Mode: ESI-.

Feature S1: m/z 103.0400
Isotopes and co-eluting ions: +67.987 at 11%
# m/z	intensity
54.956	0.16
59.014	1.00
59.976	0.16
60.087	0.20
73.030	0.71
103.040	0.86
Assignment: Composition C4H7O3-; not identified further. Observed at 0.2 min. CE 40.
Peak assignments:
- m/z 59.014 C2H3O2- (C2H4O lost)
- m/z 73.030 C3H5O2- (CH2O lost)
- m/z 103.040 precursor

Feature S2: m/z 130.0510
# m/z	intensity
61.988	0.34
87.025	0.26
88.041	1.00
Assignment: Composition C5H8NO3-; not identified further. Observed at 0.2 min. CE 40.
Peak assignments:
- m/z 88.041 C3H6NO2- (C2H2O lost)

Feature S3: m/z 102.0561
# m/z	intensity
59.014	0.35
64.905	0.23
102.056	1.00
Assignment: Composition C4H8NO2-; not identified further. Observed at 0.3 min. CE 40.
Peak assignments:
- m/z 59.014 C2H3O2- (C2H5N lost)
- m/z 102.056 precursor

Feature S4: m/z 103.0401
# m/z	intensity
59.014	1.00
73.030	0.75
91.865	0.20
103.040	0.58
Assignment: Composition C4H7O3-; not identified further. Observed at 0.6 min. CE 40.
Peak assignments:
- m/z 59.014 C2H3O2- (C2H4O lost)
- m/z 73.030 C3H5O2- (CH2O lost)
- m/z 103.040 precursor

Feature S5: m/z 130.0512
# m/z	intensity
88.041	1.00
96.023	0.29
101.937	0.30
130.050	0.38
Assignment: Composition C5H8NO3-; not identified further. Observed at 1.2 min. CE 40.
Peak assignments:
- m/z 88.041 C3H6NO2- (C2H2O lost)
- m/z 96.023 C5H4O2-•
- m/z 130.050 precursor

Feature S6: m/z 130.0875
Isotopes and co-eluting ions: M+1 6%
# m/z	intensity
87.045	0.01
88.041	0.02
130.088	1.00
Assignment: Ion C6H12NO2-, likely [M-H]- of C6H13NO2; structure open. Likely class: Carboxylic acids and derivatives. Observed at 1.3 min. CE 40.
Peak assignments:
- m/z 87.045 C4H7O2- (C2H5N lost)
- m/z 88.041 C3H6NO2- (C3H6 lost)
- m/z 130.088 precursor

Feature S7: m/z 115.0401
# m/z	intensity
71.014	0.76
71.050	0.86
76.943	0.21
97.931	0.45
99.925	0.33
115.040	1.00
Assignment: Ion C5H7O3-, likely [M-H]- of C5H8O3; structure open. Observed at 1.8 min. CE 40.
Peak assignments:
- m/z 71.014 C3H3O2- (C2H4O lost)
- m/z 71.050 C4H7O- (CO2 lost)
- m/z 115.040 precursor

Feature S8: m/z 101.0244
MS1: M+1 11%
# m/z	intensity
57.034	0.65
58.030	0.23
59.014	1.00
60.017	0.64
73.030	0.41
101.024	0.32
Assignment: Composition C4H5O3-; not identified further. Observed at 2.0 min. CE 40.
Peak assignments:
- m/z 57.034 C3H5O- (CO2 lost)
- m/z 59.014 C2H3O2- (C2H2O lost)
- m/z 73.030 C3H5O2- (CO lost)
- m/z 101.024 precursor

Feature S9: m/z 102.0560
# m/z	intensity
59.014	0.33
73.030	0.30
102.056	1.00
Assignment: Ion C4H8NO2-, likely [M-H]- of C4H9NO2; structure open. Likely class: Carboxylic acids and derivatives. Observed at 2.5 min. CE 40.
Ranked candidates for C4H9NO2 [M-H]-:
- 3-aminoisobutanoic acid, CC(CN)C(=O)O 0.14
- none of these 0.86
Peak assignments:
- m/z 59.014 C2H3O2- (C2H5N lost)
- m/z 73.030 C3H5O2- (CH3N lost)
- m/z 102.056 precursor

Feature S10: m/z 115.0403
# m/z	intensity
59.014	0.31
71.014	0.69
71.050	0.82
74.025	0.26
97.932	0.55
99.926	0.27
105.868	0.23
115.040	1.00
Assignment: Ion C5H7O3-, likely [M-H]- of C5H8O3; structure open. Observed at 2.8 min. CE 40.
Ranked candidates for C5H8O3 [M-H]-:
- 5-oxopentanoate, O=CCCCC(=O)O 0.17
- none of these 0.83
Peak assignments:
- m/z 59.014 C2H3O2- (C3H4O lost)
- m/z 71.014 C3H3O2- (C2H4O lost)
- m/z 71.050 C4H7O- (CO2 lost)
- m/z 115.040 precursor

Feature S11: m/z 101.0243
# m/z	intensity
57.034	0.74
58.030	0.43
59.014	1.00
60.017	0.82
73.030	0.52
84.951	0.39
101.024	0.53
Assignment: Composition C4H5O3-; not identified further. Observed at 2.8 min. CE 40.
Peak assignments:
- m/z 57.034 C3H5O- (CO2 lost)
- m/z 59.014 C2H3O2- (C2H2O lost)
- m/z 73.030 C3H5O2- (CO lost)
- m/z 101.024 precursor

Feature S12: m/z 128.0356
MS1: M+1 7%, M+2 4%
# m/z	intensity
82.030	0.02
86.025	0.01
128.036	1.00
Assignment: Composition C5H6NO3-; not identified further. Likely class: Carboxylic acids and derivatives. Observed at 3.1 min. CE 40.
Peak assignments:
- m/z 82.030 C4H4NO- (CH2O2 lost)
- m/z 86.025 C3H4NO2- (C2H2O lost)
- m/z 128.036 precursor

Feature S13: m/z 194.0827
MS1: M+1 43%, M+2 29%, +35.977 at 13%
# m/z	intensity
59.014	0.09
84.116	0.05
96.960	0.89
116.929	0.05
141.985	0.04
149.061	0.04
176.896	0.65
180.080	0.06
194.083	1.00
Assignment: No annotation. Observed at 3.1 min. CE 40.

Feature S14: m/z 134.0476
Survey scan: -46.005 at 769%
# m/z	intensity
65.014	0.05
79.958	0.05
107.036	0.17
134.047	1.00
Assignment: Composition C5H4N5-; not identified further. Observed at 3.8 min. CE 40.
Peak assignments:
- m/z 65.014 C3HN2- (C2H3N3 lost)
- m/z 107.036 C4H3N4- (HCN lost)
- m/z 134.047 precursor

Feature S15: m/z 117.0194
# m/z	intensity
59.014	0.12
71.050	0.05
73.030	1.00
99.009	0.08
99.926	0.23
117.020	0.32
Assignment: Composition C4H5O4-; not identified further. Observed at 4.3 min. CE 40.
Peak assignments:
- m/z 59.014 C2H3O2- (C2H2O2 lost)
- m/z 73.030 C3H5O2- (CO2 lost)
- m/z 99.009 C4H3O3- (H2O lost)
- m/z 117.020 precursor

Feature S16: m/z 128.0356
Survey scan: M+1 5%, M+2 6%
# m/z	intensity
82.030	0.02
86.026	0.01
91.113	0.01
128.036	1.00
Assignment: Composition C5H6NO3-; not identified further. Observed at 4.8 min. CE 40.
Peak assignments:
- m/z 82.030 C4H4NO- (CH2O2 lost)
- m/z 86.026 C3H4NO2- (C2H2O lost)
- m/z 128.036 precursor

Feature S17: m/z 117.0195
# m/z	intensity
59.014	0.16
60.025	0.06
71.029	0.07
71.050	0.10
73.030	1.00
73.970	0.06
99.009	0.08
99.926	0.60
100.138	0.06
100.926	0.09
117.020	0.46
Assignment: Composition C4H5O4-; not identified further. Observed at 5.1 min. CE 40.
Peak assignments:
- m/z 59.014 C2H3O2- (C2H2O2 lost)
- m/z 73.030 C3H5O2- (CO2 lost)
- m/z 99.009 C4H3O3- (H2O lost)
- m/z 117.020 precursor

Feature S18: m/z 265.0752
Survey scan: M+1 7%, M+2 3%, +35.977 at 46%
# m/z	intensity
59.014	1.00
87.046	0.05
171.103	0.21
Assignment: Formula C10H18O6S ([M-H]-), rings plus double bonds: 2. No structure assigned. Observed at 5.1 min. CE 40.
Peak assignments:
- m/z 59.014 C2H3O2-
- m/z 87.046 C4H7O2- (C6H10O4S lost)
- m/z 171.103 C9H15O3- (CH2O3S lost)

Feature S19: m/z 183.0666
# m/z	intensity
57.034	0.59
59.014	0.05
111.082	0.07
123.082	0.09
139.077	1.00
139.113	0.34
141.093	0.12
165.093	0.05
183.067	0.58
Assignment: Composition C9H11O4-; not identified further. Observed at 5.3 min. CE 40.
Peak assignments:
- m/z 57.034 C3H5O- (C6H6O3 lost)
- m/z 59.014 C2H3O2- (C7H8O2 lost)
- m/z 111.082 C7H11O- (C2O3 lost)
- m/z 139.077 C8H11O2- (CO2 lost)
- m/z 183.067 precursor

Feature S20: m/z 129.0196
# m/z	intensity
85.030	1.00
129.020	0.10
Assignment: Ion C5H5O4-, likely [M-H]- of C5H6O4; structure open. Observed at 5.5 min. CE 40.
Ranked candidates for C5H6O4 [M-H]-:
- Itaconic acid, C=C(CC(=O)O)C(=O)O 0.20
- 3-hydroxy-4-oxopent-2-enoic acid, CC(=O)C(O)=CC(=O)O 0.04
- none of these 0.76
Peak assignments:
- m/z 85.030 C4H5O2- (CO2 lost)
- m/z 129.020 precursor

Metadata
Source: Mus musculus
MS platform: Thermo Q Exactive Plus Orbitrap
Study design: Bone marrow-derived macrophages from wild-type and ApoE-knockout mice were profiled by HILIC LC-MS metabolomics to test how ApoE affects mitochondrial and central carbon metabolism. Wild-type cells were also stimulated with IL-4.
Treatment: IL-4
Material: bone marrow-derived macrophages
Genotype: wild type
Dose: 20 ng/mL
Time: 16 hours
Study: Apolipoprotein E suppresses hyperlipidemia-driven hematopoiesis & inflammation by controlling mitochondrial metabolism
